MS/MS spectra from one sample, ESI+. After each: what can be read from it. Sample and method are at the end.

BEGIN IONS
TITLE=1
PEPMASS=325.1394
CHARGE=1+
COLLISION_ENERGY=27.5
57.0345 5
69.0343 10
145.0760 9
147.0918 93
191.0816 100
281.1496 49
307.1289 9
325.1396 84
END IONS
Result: Ion C15H21N2O6+, likely [M+H]+ of C15H20N2O6; structure open. Estimated probability 0.74.
Candidates for C15H20N2O6 [M+H]+, with the chance of each: Quinoxalinedione + 2Methyl +, Cc1cc2[nH]c(=O)c(=O)n(CC(O)C(O)C(O)CO)c2cc1C: 0.20 | Cc1cc2nc(C(=O)O)n(CC(O)C(O)C(O)CO)c2cc1C (in silico): 0.16 | none of these: 0.64

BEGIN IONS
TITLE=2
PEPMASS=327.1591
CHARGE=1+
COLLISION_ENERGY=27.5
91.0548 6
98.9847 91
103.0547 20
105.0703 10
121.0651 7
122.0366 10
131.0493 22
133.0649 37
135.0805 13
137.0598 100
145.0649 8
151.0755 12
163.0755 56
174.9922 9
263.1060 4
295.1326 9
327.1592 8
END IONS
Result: Fragment formulas: 163.0755 C10H11O2+, 137.0598 C8H9O2+, 133.0649 C9H9O+. Ion formula C20H23O4+; adduct and structure open. Estimated probability 1.00.
Candidates, with the chance of each: Secoisolariciresinol, COc1cc(CC(CO)C(CO)Cc2ccc(O)c(OC)c2)ccc1O as [M+H-2H2O]+: 0.30 | CC=Cc1cc(OC)c2c(c1)C(C)C(c1ccc(O)c(OC)c1)O2 as [M+H]+: 0.05 | none of these: 0.65

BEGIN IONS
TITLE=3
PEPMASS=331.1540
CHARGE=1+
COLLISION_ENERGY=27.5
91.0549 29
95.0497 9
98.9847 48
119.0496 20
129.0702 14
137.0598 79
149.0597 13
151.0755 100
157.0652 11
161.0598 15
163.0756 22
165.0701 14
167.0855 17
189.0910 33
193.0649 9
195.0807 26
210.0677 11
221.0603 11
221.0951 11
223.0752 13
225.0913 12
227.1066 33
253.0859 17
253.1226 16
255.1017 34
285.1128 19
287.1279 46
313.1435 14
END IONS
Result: Main product ions: 287.1279 C17H19O4+, 255.1017 C16H15O3+, 151.0755 C9H11O2+, 137.0598 C8H9O2+. Ion C19H23O5+, likely [M+H]+ of C19H22O5; structure open. Estimated probability 0.92.

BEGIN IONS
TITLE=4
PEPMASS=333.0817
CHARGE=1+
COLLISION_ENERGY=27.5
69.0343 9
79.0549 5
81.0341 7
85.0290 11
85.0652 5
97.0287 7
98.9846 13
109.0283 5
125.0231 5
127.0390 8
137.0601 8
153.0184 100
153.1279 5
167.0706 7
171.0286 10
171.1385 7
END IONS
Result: Ion C13H17O10+, likely [M+H]+ of C13H16O10; structure open. Estimated probability 0.96.

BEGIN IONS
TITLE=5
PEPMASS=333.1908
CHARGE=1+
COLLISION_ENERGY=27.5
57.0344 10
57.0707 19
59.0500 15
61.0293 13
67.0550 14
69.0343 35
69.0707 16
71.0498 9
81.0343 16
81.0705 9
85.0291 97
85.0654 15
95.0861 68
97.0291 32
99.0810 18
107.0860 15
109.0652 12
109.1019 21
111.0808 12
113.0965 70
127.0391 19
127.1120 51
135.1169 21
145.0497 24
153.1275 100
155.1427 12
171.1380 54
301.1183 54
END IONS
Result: Fragment formulas: 171.1380 C10H19O2+, 153.1275 C10H17O+, 127.1120 C8H15O+, 113.0965 C7H13O+, 95.0861 C7H11+, 85.0291 C4H5O2+. Ion formula C16H29O7+; adduct and structure open. Estimated probability 1.00.

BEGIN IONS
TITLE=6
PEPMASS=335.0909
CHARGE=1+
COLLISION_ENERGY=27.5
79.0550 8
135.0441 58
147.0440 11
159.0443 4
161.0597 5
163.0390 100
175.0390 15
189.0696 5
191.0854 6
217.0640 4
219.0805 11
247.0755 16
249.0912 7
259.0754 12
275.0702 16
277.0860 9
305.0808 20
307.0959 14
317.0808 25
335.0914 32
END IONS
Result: Ion formula C20H15O5+; adduct and structure open. Estimated probability 0.99.
Candidates for C20H16O6 [M+H-H2O]+, with the chance of each: Savinin, O=C1OCC(Cc2ccc3c(c2)OCO3)C1=Cc1ccc2c(c1)OCO2: 0.11 | none of these: 0.89

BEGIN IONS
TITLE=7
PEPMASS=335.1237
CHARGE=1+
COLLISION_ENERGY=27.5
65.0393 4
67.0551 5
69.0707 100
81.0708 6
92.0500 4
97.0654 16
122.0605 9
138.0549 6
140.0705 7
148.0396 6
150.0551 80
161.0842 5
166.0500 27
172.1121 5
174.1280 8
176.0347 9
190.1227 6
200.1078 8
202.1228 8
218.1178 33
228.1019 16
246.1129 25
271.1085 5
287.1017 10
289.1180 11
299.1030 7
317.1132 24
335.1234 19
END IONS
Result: Ion formula C16H19N2O6+; adduct and structure open. Estimated probability 0.95.

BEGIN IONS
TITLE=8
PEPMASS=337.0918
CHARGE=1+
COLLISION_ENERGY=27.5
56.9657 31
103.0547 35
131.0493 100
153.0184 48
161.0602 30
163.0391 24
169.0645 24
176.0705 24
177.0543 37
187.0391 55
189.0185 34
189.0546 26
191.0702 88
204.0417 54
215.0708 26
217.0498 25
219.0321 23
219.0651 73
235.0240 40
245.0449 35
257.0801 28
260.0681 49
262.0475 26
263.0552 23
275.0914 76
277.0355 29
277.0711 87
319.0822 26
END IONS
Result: Ion formula C16H17O8+; adduct and structure open. Estimated probability 0.99.

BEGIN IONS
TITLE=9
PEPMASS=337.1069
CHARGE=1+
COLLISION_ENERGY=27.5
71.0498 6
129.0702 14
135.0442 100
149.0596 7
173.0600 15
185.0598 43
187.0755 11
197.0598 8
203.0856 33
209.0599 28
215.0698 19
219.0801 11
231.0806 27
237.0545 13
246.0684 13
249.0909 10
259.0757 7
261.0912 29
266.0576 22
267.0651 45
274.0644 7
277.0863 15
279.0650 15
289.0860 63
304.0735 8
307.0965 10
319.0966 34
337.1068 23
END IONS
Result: Main product ions: 319.0966 C20H15O4+, 289.0860 C19H13O3+, 267.0651 C16H11O4+, 203.0856 C16H11+, 185.0598 C12H9O2+, 135.0442 C8H7O2+. C20H18O6, seen as [M+H-H2O]+. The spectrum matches Sesamin, c1cc2c(cc1C1OCC3C(c4ccc5c(c4)OCO5)OCC13)OCO2 (MSI level 2).

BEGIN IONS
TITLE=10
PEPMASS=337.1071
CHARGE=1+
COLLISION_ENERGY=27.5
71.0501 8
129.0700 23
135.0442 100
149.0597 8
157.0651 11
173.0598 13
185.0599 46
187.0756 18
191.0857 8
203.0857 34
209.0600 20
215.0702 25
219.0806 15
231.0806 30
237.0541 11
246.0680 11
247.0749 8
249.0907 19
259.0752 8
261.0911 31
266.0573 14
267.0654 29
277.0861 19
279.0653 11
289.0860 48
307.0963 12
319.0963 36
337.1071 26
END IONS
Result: [M+H-H2O]+ of Sesamin (C20H18O6); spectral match. c1cc2c(cc1C1OCC3C(c4ccc5c(c4)OCO5)OCC13)OCO2.

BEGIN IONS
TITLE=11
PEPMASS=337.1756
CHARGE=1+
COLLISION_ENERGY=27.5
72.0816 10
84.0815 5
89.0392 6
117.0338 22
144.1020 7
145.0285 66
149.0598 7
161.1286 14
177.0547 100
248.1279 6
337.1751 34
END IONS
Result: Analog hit: N-(4-acetamidobutyl)-3-(4-hydroxy-3-methoxyphenyl)prop-2-enamide | COc1cc(C=CC(=O)NCCCCNC(C)=O)ccc1O | [M+H]+ | delta +30.0106 | +CH2O. 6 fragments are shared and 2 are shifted. So [M+H]+ of C17H24N2O5. Treat the relationship as a lead only. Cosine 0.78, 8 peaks.

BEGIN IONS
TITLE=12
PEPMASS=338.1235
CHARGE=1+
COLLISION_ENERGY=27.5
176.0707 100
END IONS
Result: Ion formula C16H20NO7+; adduct and structure open. Estimated probability 0.99.

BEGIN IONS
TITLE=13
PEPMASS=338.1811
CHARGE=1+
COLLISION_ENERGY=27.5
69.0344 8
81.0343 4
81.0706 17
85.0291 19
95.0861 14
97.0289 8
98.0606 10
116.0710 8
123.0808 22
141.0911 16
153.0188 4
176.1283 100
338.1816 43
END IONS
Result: Ion formula C14H28NO8+; adduct and structure open. Estimated probability 0.98.

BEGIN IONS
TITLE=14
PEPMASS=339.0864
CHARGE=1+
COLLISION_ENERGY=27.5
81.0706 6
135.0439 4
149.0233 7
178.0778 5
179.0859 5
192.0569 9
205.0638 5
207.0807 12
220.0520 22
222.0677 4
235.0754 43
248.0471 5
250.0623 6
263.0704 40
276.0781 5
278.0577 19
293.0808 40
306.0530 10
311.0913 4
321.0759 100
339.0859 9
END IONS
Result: Fragment formulas: 321.0759 C19H13O5+, 235.0754 C16H11O2+. Ion C19H15O6+, likely [M+H]+ of C19H14O6; structure open. Estimated probability 0.84.
Candidates for C19H14O6 [M+H]+, with the chance of each: COc1cc(C=CC(=O)O)cc2cc(-c3ccc4c(c3)OCO4)oc12 (in silico): 0.19 | COc1cc(C)cc(C(=O)O)c1C1=CC(=O)c2c(O)cccc2C1=O: 0.03 | none of these: 0.78

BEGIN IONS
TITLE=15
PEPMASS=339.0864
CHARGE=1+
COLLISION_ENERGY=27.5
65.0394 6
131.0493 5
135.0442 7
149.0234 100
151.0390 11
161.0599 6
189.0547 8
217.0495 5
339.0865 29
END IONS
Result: Ion C19H15O6+, likely [M+H]+ of C19H14O6; structure open. Estimated probability 0.84.
Candidates for C19H14O6 [M+H]+, with the chance of each: O=C(C1=CC(c2ccc3c(c2)OCO3)OC1)c1ccc2c(c1)OCO2: 0.21 | O=C1OCC(c2ccc3c(c2)OCO3)C1=Cc1ccc2c(c1)OCO2: 0.05 | none of these: 0.74

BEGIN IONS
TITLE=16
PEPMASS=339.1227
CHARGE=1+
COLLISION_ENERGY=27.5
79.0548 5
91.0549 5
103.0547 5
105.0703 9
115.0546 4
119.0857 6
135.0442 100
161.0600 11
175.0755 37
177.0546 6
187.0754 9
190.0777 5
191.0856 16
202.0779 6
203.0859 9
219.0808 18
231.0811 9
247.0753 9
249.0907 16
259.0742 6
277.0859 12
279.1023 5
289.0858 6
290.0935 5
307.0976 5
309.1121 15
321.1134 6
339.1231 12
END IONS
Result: Ion formula C20H19O5+; adduct and structure open. Estimated probability 1.00.

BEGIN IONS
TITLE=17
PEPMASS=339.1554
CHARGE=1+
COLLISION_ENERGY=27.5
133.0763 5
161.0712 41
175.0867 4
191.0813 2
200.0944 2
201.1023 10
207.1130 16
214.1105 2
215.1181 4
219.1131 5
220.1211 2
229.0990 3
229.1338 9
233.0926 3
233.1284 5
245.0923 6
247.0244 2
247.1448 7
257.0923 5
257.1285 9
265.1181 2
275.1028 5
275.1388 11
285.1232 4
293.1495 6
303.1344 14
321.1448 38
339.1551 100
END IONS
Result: Main product ions: 321.1448 C16H21N2O5+, 303.1344 C16H19N2O4+, 275.1388 C15H19N2O3+, 207.1130 C11H15N2O2+, 201.1023 C12H13N2O+, 161.0712 C9H9N2O+. Ion C16H23N2O6+, likely [M+H]+ of C16H22N2O6; structure open. Estimated probability 0.84.

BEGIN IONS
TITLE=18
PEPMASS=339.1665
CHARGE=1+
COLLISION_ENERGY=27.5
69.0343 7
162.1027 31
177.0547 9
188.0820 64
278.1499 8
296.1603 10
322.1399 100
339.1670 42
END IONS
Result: Ion C15H23N4O5+, likely [M+H]+ of C15H22N4O5; structure open. Estimated probability 0.70.
Candidates for C15H22N4O5 [M+H]+, with the chance of each: Cc1cc2nc(NC(N)=O)n(CC(O)C(O)C(O)CO)c2cc1C (in silico): 0.14 | none of these: 0.86

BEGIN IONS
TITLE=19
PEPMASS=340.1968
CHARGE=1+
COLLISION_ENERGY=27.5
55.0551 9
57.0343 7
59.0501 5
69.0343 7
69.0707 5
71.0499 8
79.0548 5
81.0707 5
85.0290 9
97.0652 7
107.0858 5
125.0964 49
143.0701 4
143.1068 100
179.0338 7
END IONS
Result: Fragments: 179.0338 C9H7O4+, 143.1068 C8H15O2+, 125.0964 C8H13O+, 85.0290 C4H5O2+, 71.0499 C4H7O+, 55.0551 C4H7+. Ion C14H30NO8+, likely [M+NH4]+ of C14H26O8; structure open. Estimated probability 0.99.

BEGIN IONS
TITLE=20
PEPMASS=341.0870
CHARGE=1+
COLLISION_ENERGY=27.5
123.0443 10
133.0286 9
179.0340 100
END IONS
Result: Putatively Esculin (C15H16O9, [M+H]+): O=c1ccc2cc(OC3OC(CO)C(O)C(O)C3O)c(O)cc2o1 Alternative with the same formula: Cichoriin (O=c1ccc2cc(O)c(OC3OC(CO)C(O)C(O)C3O)cc2o1). Compound class: Phenylpropanoids and polyketides / Coumarins and derivatives.

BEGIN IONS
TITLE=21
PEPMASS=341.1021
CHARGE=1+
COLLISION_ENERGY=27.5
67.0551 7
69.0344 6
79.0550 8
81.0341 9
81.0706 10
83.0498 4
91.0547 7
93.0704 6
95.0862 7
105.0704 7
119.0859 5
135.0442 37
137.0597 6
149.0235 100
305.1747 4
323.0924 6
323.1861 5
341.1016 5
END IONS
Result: Ion C19H17O6+, likely [M+H]+ of C19H16O6; structure open. Estimated probability 0.84.
Candidates for C19H16O6 [M+H]+, with the chance of each: hyperione A, (rel)-, O=C(c1ccc2c(c1)OCO2)C1COC(c2ccc3c(c2)OCO3)C1: 0.13 | none of these: 0.87

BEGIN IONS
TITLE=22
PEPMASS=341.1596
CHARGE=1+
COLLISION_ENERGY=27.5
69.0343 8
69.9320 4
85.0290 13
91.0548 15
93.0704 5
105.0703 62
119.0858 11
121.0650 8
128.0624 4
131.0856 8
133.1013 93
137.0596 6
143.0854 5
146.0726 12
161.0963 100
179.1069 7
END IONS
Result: Ion formula C17H25O7+; adduct and structure open. Estimated probability 0.99.

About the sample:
Organism listed for the study: Punica granatum
Mass spectrometer: Q Exactive
Data set: Reference metabolome of Punica granatum, several tissues, redundant spectra removed
